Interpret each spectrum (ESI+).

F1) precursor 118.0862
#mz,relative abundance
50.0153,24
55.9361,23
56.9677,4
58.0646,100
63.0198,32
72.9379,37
Composition C5H12NO2+; not identified further. Class: Carboxylic acids and derivatives. Elutes at 0.7 min.

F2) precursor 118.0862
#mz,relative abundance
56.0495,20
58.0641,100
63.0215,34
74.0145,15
Composition C5H12NO2+; not identified further. Elutes at 0.7 min.

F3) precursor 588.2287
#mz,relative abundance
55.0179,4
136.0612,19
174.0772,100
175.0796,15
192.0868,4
No annotation. Elutes at 1.0 min.

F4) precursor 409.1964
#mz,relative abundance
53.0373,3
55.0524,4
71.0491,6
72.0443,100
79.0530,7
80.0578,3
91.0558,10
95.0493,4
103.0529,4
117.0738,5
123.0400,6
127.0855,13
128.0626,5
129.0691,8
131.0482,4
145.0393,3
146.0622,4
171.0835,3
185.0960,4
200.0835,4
No confident match or formula. Elutes at 1.2 min.

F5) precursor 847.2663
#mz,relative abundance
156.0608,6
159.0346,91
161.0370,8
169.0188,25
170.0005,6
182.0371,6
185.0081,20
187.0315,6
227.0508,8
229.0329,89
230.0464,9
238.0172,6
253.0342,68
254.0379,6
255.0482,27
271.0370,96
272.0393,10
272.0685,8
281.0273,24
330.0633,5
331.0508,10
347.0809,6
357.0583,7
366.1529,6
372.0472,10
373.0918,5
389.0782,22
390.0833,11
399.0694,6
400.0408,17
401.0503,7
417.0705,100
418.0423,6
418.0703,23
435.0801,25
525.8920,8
Not annotated. Elutes at 1.2 min.

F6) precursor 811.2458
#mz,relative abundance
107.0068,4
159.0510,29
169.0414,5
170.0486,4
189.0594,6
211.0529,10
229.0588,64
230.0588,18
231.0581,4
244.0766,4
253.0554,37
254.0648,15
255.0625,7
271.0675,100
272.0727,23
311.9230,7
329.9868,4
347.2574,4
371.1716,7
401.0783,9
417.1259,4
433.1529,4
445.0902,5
No annotation. Elutes at 1.3 min.

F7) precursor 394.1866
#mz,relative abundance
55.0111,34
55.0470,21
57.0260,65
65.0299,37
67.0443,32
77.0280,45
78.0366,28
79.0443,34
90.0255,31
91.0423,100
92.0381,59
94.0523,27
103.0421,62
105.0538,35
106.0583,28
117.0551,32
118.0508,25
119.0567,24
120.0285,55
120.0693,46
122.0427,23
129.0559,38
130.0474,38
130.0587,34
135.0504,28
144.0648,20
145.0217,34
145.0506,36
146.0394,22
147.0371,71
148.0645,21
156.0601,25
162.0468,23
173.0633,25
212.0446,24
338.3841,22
Not annotated. Elutes at 1.4 min.

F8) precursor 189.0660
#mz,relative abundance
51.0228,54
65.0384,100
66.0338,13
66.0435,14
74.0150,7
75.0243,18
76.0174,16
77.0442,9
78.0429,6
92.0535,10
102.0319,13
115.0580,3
Likely formula C10H8N2O2 ([M+H]+, ion C10H9N2O2+). Elutes at 1.4 min.
Ranked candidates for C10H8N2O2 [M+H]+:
18% 6-hydroxy-2-phenylpyridazin-3-one, O=c1ccc(O)nn1-c1ccccc1
6% 2-Acetyl-4(3H)-quinazolinone, CC(=O)c1nc2ccccc2c(=O)[nH]1
76% not listed

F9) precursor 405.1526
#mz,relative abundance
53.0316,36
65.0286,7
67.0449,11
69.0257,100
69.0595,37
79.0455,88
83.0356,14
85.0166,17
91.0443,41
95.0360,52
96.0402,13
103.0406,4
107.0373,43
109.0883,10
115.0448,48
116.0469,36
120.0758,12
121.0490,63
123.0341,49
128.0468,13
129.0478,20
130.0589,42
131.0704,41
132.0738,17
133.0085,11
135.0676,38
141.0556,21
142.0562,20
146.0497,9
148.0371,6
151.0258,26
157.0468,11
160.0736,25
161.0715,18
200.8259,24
No confident match or formula. Elutes at 1.4 min.

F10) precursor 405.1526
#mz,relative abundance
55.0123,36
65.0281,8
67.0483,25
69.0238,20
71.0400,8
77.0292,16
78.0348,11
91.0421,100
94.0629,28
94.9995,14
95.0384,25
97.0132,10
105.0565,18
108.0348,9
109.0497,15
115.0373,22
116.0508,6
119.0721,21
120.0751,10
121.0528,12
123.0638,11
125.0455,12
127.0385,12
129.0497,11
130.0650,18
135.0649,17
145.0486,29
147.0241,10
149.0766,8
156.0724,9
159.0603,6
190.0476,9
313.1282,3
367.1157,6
Not annotated. Elutes at 1.4 min.

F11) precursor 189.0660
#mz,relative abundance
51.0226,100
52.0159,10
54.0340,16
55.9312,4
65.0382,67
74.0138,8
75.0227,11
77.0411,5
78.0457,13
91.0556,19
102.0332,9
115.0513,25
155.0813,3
Likely formula C10H8N2O2 ([M+H]+, ion C10H9N2O2+). Elutes at 1.5 min.
Ranked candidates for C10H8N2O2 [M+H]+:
18% 6-hydroxy-2-phenylpyridazin-3-one, O=c1ccc(O)nn1-c1ccccc1
6% 2-Acetyl-4(3H)-quinazolinone, CC(=O)c1nc2ccccc2c(=O)[nH]1
76% not listed

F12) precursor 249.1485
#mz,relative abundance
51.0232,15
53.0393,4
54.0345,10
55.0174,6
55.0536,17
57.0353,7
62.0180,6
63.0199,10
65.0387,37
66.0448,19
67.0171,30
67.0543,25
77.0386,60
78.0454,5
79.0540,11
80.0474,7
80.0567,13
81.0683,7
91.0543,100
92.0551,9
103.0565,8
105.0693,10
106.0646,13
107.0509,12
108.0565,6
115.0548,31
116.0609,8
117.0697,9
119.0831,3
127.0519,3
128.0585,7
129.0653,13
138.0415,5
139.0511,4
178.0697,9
Likely formula C15H20O3 ([M+H]+, ion C15H21O3+). Elutes at 1.6 min.

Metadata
Species: Antarctic bacteria
Mass spectrometer: Agilent QTOF
Study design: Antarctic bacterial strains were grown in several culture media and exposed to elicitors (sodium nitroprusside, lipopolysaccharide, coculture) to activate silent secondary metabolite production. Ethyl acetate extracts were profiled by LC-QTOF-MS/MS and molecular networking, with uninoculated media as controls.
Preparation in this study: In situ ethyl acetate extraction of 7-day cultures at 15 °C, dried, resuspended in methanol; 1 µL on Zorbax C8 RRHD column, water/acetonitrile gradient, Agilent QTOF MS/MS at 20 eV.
Treatment: lipopolysaccharide (LPS)
Medium: ES
Project: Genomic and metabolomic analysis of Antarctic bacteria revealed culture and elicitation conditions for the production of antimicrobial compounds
Tags: Metabolome, Antarctic, Bacteria
Accession: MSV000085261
